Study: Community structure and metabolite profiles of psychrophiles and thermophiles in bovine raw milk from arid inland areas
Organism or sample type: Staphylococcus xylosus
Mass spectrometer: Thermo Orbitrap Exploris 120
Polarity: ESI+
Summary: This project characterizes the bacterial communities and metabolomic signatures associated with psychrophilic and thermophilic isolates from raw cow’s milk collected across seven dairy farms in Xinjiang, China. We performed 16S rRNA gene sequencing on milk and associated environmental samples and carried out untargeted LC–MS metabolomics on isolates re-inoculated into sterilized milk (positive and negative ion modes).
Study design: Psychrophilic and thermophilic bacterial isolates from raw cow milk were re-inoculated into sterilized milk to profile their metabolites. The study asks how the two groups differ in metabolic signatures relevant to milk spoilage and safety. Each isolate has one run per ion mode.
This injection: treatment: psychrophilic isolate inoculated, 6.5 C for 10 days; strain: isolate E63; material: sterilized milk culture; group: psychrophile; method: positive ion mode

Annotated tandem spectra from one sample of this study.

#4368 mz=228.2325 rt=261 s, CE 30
mz 58.0252, rel 7
mz 62.0603, rel 8, ion C2H8NO+
mz 69.0701, rel 11, ion C5H9+
mz 83.0859, rel 9, ion C6H11+
mz 109.1016, rel 7, ion C8H13+
mz 193.1918, rel 6
mz 228.2328, rel 100, ion precursor
Annotation: The ion is C14H30NO+. (p = 0.95)

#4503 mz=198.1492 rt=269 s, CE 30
mz 55.0747, rel 31
mz 62.0192, rel 34
mz 69.0700, rel 60, ion C5H9+
mz 74.0968, rel 100, ion C4H12N+
mz 89.0765, rel 30
mz 91.0546, rel 95, ion C7H7+
mz 100.0766, rel 55, ion C5H10NO+
mz 108.9363, rel 36
mz 135.1172, rel 45, ion C10H15+
mz 149.0000, rel 30
mz 171.9974, rel 30
Annotation: The ion is C11H20NO2+. (p = 0.93)

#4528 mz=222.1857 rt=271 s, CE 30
mz 58.0653, rel 9, ion C3H8N+
mz 60.0810, rel 4
mz 93.0700, rel 11, ion C7H9+
mz 121.0655, rel 10, ion C8H9O+
mz 137.9645, rel 4
mz 155.9749, rel 11
mz 156.9833, rel 7
mz 159.9467, rel 5
mz 165.0549, rel 26
mz 177.1277, rel 100, ion C12H17O+
mz 177.9574, rel 6
mz 178.1314, rel 29
mz 200.9730, rel 6
mz 222.1854, rel 8, ion precursor
Annotation: The ion is C14H24NO+. (p = 0.93)

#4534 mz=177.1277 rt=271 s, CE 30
mz 70.0512, rel 12
mz 119.0859, rel 44, ion C9H11+
mz 137.0970, rel 32, ion C9H13O+
mz 149.1324, rel 22, ion C11H17+
mz 177.1280, rel 100, ion precursor
Annotation: The ion is C12H17O+. (p = 0.99)

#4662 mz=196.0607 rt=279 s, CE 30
mz 67.0292, rel 3
mz 89.0598, rel 3
mz 126.9721, rel 2
mz 136.0484, rel 3
mz 150.0188, rel 11, ion C7H4NO3+
mz 153.0772, rel 12
mz 154.0136, rel 2
mz 168.0294, rel 100, ion C7H6NO4+
mz 169.0333, rel 4
mz 196.0616, rel 4, ion precursor
Annotation: Ion C9H10NO4+, likely [M+H]+ of C9H9NO4; structure open. (p = 0.90).
Candidates for C9H9NO4 [M+H]+, with the chance of each: ethyl 3-nitrobenzoate, CCOC(=O)c1cccc([N+](=O)[O-])c1 0.08; ethyl 4-nitrobenzoate, CCOC(=O)c1ccc([N+](=O)[O-])cc1 0.05; not listed 0.87

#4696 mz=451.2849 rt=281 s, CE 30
mz 95.0856, rel 15, ion C7H11+
mz 99.0806, rel 8, ion C6H11O+
mz 235.1486, rel 7, ion C18H19+
mz 239.1070, rel 6, ion C16H15O2+
mz 253.1585, rel 11, ion C18H21O+
mz 263.1439, rel 11, ion C19H19O+
mz 281.1541, rel 100, ion C19H21O2+
mz 282.1576, rel 15
mz 299.1646, rel 70, ion C19H23O3+
mz 300.1677, rel 10
mz 335.2010, rel 7, ion C23H27O2+
mz 433.2742, rel 34, ion C29H37O3+
mz 434.2778, rel 9
mz 451.2852, rel 46, ion precursor
Annotation: Tentative composition C29H39O4+. (p = 0.65)

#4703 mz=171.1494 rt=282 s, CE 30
mz 46.0653, rel 100, ion C2H8N+
mz 55.0544, rel 10, ion C4H7+
mz 72.0445, rel 70, ion C3H6NO+
mz 83.0860, rel 18, ion C6H11+
mz 89.0712, rel 80, ion C3H9N2O+
mz 130.9670, rel 26
mz 148.9776, rel 35
mz 171.1496, rel 89, ion precursor
Annotation: Best structure, with high confidence: 3-Cyclohexyl-1,1-dimethylurea, CN(C)C(=O)NC1CCCCC1 (C9H18N2O, [M+H]+). (p = 0.90).
Candidates for C9H18N2O [M+H]+, with the chance of each: 3-Cyclohexyl-1,1-dimethylurea, CN(C)C(=O)NC1CCCCC1 0.90; not listed 0.10

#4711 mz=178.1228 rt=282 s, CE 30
mz 44.0496, rel 8, ion C2H6N+
mz 88.0218, rel 4
mz 105.0698, rel 13, ion C8H9+
mz 119.0492, rel 3, ion C8H7O+
mz 119.0854, rel 4, ion C9H11+
mz 127.9800, rel 3
mz 133.0650, rel 35, ion C9H9O+
mz 134.0682, rel 2
mz 135.0807, rel 17, ion C9H11O+
mz 150.9963, rel 3
mz 151.0756, rel 12
mz 155.9744, rel 6
mz 162.0501, rel 2
mz 178.1229, rel 100, ion precursor
Annotation: The ion is C11H16NO+. (p = 0.99)

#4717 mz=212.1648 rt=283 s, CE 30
mz 67.0545, rel 51, ion C5H7+
mz 69.0700, rel 63, ion C5H9+
mz 81.0699, rel 41, ion C6H9+
mz 83.0853, rel 89, ion C6H11+
mz 93.0703, rel 29, ion C7H9+
mz 95.0855, rel 22, ion C7H11+
mz 100.0754, rel 22, ion C5H10NO+
mz 107.0862, rel 22, ion C8H11+
mz 111.0799, rel 26, ion C7H11O+
mz 121.1014, rel 26, ion C9H13+
mz 149.1325, rel 100, ion C11H17+
mz 166.1595, rel 96, ion C11H20N+
mz 167.1431, rel 35, ion C11H19O+
mz 212.1656, rel 40, ion precursor
Annotation: The ion is C12H22NO2+. (p = 1.00)

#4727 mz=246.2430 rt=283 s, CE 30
mz 57.0700, rel 3, ion C4H9+
mz 62.0605, rel 1
mz 70.0652, rel 2
mz 88.0759, rel 7
mz 102.0914, rel 2
mz 106.0864, rel 5
mz 124.0871, rel 6
mz 217.9865, rel 1
mz 228.2321, rel 7, ion C14H30NO+
mz 246.2431, rel 100, ion precursor
Annotation: The ion is C14H32NO2+. Class: Fatty Acyls. (p = 1.00)

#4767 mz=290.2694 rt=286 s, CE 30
mz 57.0699, rel 4, ion C4H9+
mz 81.0701, rel 3, ion C6H9+
mz 88.0757, rel 7, ion C4H10NO+
mz 102.0914, rel 7, ion C5H12NO+
mz 111.1166, rel 2
mz 123.1172, rel 3, ion C9H15+
mz 124.0898, rel 2
mz 143.0942, rel 3
mz 202.1088, rel 4
mz 228.2325, rel 73, ion C14H30NO+
mz 229.2354, rel 5
mz 272.2598, rel 6, ion C16H34NO2+
mz 290.2696, rel 100, ion precursor
Annotation: Ion C16H36NO3+, likely [M+H]+ of C16H35NO3; structure open. (p = 0.79).
Candidates for C16H35NO3 [M+H]+, with the chance of each: N,N-bis(2-hydroxyethyl)dodecan-1-amine oxide, CCCCCCCCCCCC[N+]([O-])(CCO)CCO 0.23; 2-[decyl-[2-(2-hydroxyethoxy)ethyl]amino]ethanol, CCCCCCCCCCN(CCO)CCOCCO 0.21; 1-[bis(2-hydroxyethyl)amino]dodecan-2-ol, CCCCCCCCCCC(O)CN(CCO)CCO 0.05; not listed 0.51

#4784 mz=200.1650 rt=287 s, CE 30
mz 67.0544, rel 51, ion C5H7+
mz 74.0969, rel 71
mz 81.0699, rel 100, ion C6H9+
mz 85.0648, rel 27, ion C5H9O+
mz 85.1121, rel 25
mz 95.0858, rel 99, ion C7H11+
mz 98.9754, rel 28
mz 114.9716, rel 74
mz 115.1497, rel 23
Annotation: The ion is C11H22NO2+. (p = 1.00)

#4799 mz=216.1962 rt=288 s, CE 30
mz 55.0543, rel 61, ion C4H7+
mz 57.0700, rel 52, ion C4H9+
mz 69.0700, rel 72, ion C5H9+
mz 83.0859, rel 100, ion C6H11+
mz 97.1014, rel 38, ion C7H13+
mz 106.8577, rel 43
mz 163.1482, rel 89, ion C12H19+
Annotation: The ion is C12H26NO2+. (p = 1.00)

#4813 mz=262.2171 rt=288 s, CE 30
mz 61.9819, rel 13
mz 86.0966, rel 49, ion C5H12N+
mz 128.9891, rel 14
mz 154.0531, rel 13
mz 177.1280, rel 100, ion C12H17O+
mz 190.0959, rel 14
mz 214.2171, rel 15
mz 262.2168, rel 40, ion precursor
Annotation: The ion is C17H28NO+. (p = 0.94).
Candidates for C17H27NO [M+H]+, with the chance of each: 2-tert-butyl-4-methyl-6-(piperidin-1-ylmethyl)phenol, Cc1cc(CN2CCCCC2)c(O)c(C(C)(C)C)c1 0.19; not listed 0.81

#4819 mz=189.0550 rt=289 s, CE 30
mz 141.0988, rel 6
mz 161.0598, rel 100, ion C10H9O2+
mz 162.0634, rel 8
mz 179.8116, rel 7
mz 189.0549, rel 79, ion precursor
Annotation: The ion is C11H9O3+. (p = 0.97)

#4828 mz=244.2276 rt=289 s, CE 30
mz 57.0700, rel 6, ion C4H9+
mz 58.0654, rel 12, ion C3H8N+
mz 100.0759, rel 12, ion C5H10NO+
mz 226.2171, rel 100, ion C14H28NO+
mz 227.2211, rel 8
Annotation: Ion C14H30NO2+, likely [M+H]+ of C14H29NO2; structure open. (p = 0.94)

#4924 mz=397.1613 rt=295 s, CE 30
mz 62.0715, rel 10
mz 154.0501, rel 53, ion C7H8NO3+
mz 164.0351, rel 13, ion C8H6NO3+
mz 168.0657, rel 100, ion C8H10NO3+
mz 175.1490, rel 9, ion C13H19+
mz 180.0281, rel 11
mz 182.0815, rel 25, ion C9H12NO3+
mz 194.0449, rel 83, ion C9H8NO4+
mz 196.0616, rel 13, ion C9H10NO4+
mz 201.8961, rel 9
mz 208.0602, rel 47, ion C10H10NO4+
mz 336.3658, rel 12
Annotation: The ion is C18H25N2O8+. (p = 0.91)

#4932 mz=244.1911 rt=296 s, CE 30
mz 57.0699, rel 10, ion C4H9+
mz 81.0698, rel 11, ion C6H9+
mz 83.0854, rel 17, ion C6H11+
mz 95.0855, rel 11, ion C7H11+
mz 107.0860, rel 9, ion C8H11+
mz 121.1015, rel 10, ion C9H13+
mz 131.0856, rel 7, ion C10H11+
mz 163.1477, rel 46, ion C12H19+
mz 180.1745, rel 60, ion C12H22N+
mz 181.1592, rel 23, ion C12H21O+
mz 198.1834, rel 17
mz 208.1709, rel 21, ion C13H22NO+
mz 226.1808, rel 100, ion C13H24NO2+
mz 227.1854, rel 8
Annotation: Ion C13H26NO3+, likely [M+H]+ of C13H25NO3; structure open. Class: Fatty Acyls. (p = 0.96).
Candidates for C13H25NO3 [M+H]+, with the chance of each: 13-amino-13-oxotridecanoic acid, NC(=O)CCCCCCCCCCCC(=O)O (in silico) 0.21; not listed 0.79

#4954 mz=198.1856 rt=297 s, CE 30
mz 46.9883, rel 18
mz 55.0544, rel 29, ion C4H7+
mz 57.0701, rel 28, ion C4H9+
mz 69.0702, rel 43, ion C5H9+
mz 70.9891, rel 19
mz 74.0966, rel 70, ion C4H12N+
mz 74.8728, rel 23
mz 81.0704, rel 23, ion C6H9+
mz 83.0855, rel 100, ion C6H11+
mz 97.1016, rel 58, ion C7H13+
mz 100.0758, rel 51, ion C5H10NO+
mz 114.0913, rel 23, ion C6H12NO+
mz 163.1483, rel 47, ion C12H19+
mz 198.1854, rel 54, ion precursor
Annotation: The ion is C12H24NO+. (p = 1.00)

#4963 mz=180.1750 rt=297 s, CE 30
mz 81.0692, rel 18, ion C6H9+
mz 83.0858, rel 23, ion C6H11+
mz 93.0700, rel 16, ion C7H9+
mz 105.0335, rel 23
mz 111.9686, rel 23
mz 121.1006, rel 19, ion C9H13+
mz 163.1479, rel 19, ion C12H19+
mz 180.1748, rel 100, ion precursor
Annotation: The ion is C12H22N+. Possibly formed in the source. (p = 1.00)

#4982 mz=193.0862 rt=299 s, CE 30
mz 44.0432, rel 11
mz 49.9173, rel 10
mz 56.0207, rel 11
mz 58.0653, rel 28
mz 105.0701, rel 26, ion C8H9+
mz 133.0653, rel 56, ion C9H9O+
mz 135.0443, rel 100, ion C8H7O2+
mz 161.0604, rel 65, ion C10H9O2+
mz 176.0658, rel 11
Annotation: The ion is C11H13O3+. (p = 1.00)

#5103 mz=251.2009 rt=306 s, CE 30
mz 57.0701, rel 77, ion C4H9+
mz 67.0543, rel 23, ion C5H7+
mz 85.0652, rel 100, ion C5H9O+
mz 95.0858, rel 34, ion C7H11+
mz 109.1013, rel 26, ion C8H13+
mz 193.0852, rel 19
Annotation: The ion is C16H27O2+. (p = 1.00)

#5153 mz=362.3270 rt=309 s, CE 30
mz 88.0758, rel 5, ion C4H10NO+
mz 123.1174, rel 4, ion C9H15+
mz 154.0945, rel 2
mz 256.2639, rel 84, ion C16H34NO+
mz 257.2668, rel 11
mz 300.2917, rel 7
mz 344.3153, rel 9
mz 362.3273, rel 100, ion precursor
Annotation: Ion C20H44NO4+, likely [M+H]+ of C20H43NO4; structure open. (p = 0.97).
Candidates for C20H43NO4 [M+H]+, with the chance of each: CCCCCCCCCCCCN(CCO)CCOCCOCCO (in silico) 0.15; CCCCCCCCCCCCN(CCOCCO)CCOCCO 0.06; not listed 0.79

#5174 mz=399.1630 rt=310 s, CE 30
mz 184.0729, rel 11, ion C9H12O4+•
mz 209.0779, rel 58, ion C9H14NaO4+
mz 213.0741, rel 47, ion C8H14NaO5+
mz 295.1148, rel 100, ion C13H20NaO6+
mz 299.1111, rel 13, ion C12H20NaO7+
mz 399.1637, rel 58, ion precursor
Annotation: Ion C17H28NaO9+, likely [M+Na]+ of C17H28O9; structure open. (p = 0.99).
Candidates for C17H28O9 [M+Na]+, with the chance of each: COC(=O)CC(C)OC(=O)CC(C)OC(=O)CC(C)OC(=O)CC(C)O (in silico) 0.20; not listed 0.80

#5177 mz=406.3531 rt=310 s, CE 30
mz 300.2901, rel 81, ion C18H38NO2+
mz 301.2947, rel 11
mz 344.3167, rel 45, ion C20H42NO3+
mz 345.3206, rel 5
mz 360.3211, rel 5
mz 406.3535, rel 100, ion precursor
Annotation: Ion C22H48NO5+, likely [M+H]+ of C22H47NO5; structure open. (p = 0.94).
Candidates for C22H47NO5 [M+H]+, with the chance of each: CCCCCCCCCCCCN(CCOCCO)CCOCCOCCO 0.49; not listed 0.51

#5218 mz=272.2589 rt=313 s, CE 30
mz 57.0700, rel 3
mz 86.0602, rel 4, ion C4H8NO+
mz 100.0759, rel 10, ion C5H10NO+
mz 230.1405, rel 5
mz 231.1248, rel 3
mz 254.2484, rel 100, ion C16H32NO+
mz 254.2828, rel 4
mz 255.2512, rel 14
mz 272.2601, rel 32, ion precursor
Annotation: The ion is C16H34NO2+. Possibly formed in the source. (p = 1.00)

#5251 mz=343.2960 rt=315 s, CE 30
mz 240.2326, rel 100, ion C15H30NO+
mz 241.2359, rel 10
Annotation: The ion is C19H39N2O3+. (p = 1.00)

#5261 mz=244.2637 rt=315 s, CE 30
mz 57.0700, rel 26, ion C4H9+
mz 62.0602, rel 42, ion C2H8NO+
mz 71.0857, rel 18, ion C5H11+
mz 85.1013, rel 11, ion C6H13+
mz 226.2530, rel 1
mz 244.2638, rel 100, ion precursor
Annotation: Ion C15H34NO+, likely [M+H]+ of C15H33NO; structure open. (p = 0.99)

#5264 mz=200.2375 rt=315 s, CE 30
mz 57.0700, rel 44, ion C4H9+
mz 71.0858, rel 21, ion C5H11+
mz 85.1014, rel 12, ion C6H13+
mz 114.9721, rel 12
mz 135.9461, rel 6
mz 154.9927, rel 6
mz 200.2376, rel 100, ion precursor
Annotation: The ion is C13H30N+. Class: Organonitrogen compounds. (p = 1.00)

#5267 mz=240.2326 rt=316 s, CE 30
mz 57.0699, rel 4, ion C4H9+
mz 58.0652, rel 3, ion C3H8N+
mz 60.9961, rel 3
mz 91.0545, rel 5, ion C7H7+
mz 95.0857, rel 4, ion C7H11+
mz 183.1747, rel 8, ion C12H23O+
mz 240.2328, rel 100, ion precursor
Annotation: Tentative composition C15H30NO+. Possibly formed in the source. (p = 0.88)

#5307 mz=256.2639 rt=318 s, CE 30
mz 57.0700, rel 2, ion C4H9+
mz 59.0305, rel 1
mz 88.0757, rel 7, ion C4H10NO+
mz 102.0909, rel 1, ion C5H12NO+
mz 178.1222, rel 1
mz 195.1982, rel 2
mz 256.2640, rel 100, ion precursor
Annotation: Ion C16H34NO+, likely [M+H]+ of C16H33NO; structure open. (p = 0.94).
Candidates for C16H33NO [M+H]+, with the chance of each: Palmitamide, CCCCCCCCCCCCCCCC(N)=O 0.42; 4-Dodecylmorpholine, CCCCCCCCCCCCN1CCOCC1 0.04; not listed 0.54

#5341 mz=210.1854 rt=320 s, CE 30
mz 55.0543, rel 13, ion C4H7+
mz 67.0544, rel 13, ion C5H7+
mz 69.0700, rel 16, ion C5H9+
mz 81.0700, rel 20, ion C6H9+
mz 83.0856, rel 19, ion C6H11+
mz 93.0699, rel 10, ion C7H9+
mz 95.0857, rel 36, ion C7H11+
mz 97.1013, rel 12, ion C7H13+
mz 109.1013, rel 28, ion C8H13+
mz 119.0856, rel 14
mz 126.0916, rel 11, ion C7H12NO+
mz 133.1014, rel 15, ion C10H13+
mz 175.1484, rel 27, ion C13H19+
mz 210.1856, rel 100, ion precursor
Annotation: The ion is C13H24NO+. (p = 1.00)

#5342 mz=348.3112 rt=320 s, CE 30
mz 58.0653, rel 9, ion C3H8N+
mz 71.0857, rel 3, ion C5H11+
mz 74.0602, rel 3, ion C3H8NO+
mz 86.0608, rel 5, ion C4H8NO+
mz 88.0757, rel 5, ion C4H10NO+
mz 104.0711, rel 4, ion C4H10NO2+
mz 115.1014, rel 4
mz 166.1077, rel 9, ion C6H16NO4+
mz 181.9616, rel 3
mz 256.2643, rel 34, ion C16H34NO+
mz 257.2682, rel 4
mz 300.2908, rel 17, ion C18H38NO2+
mz 348.3114, rel 100, ion precursor
Annotation: The ion is C19H42NO4+. (p = 0.98)
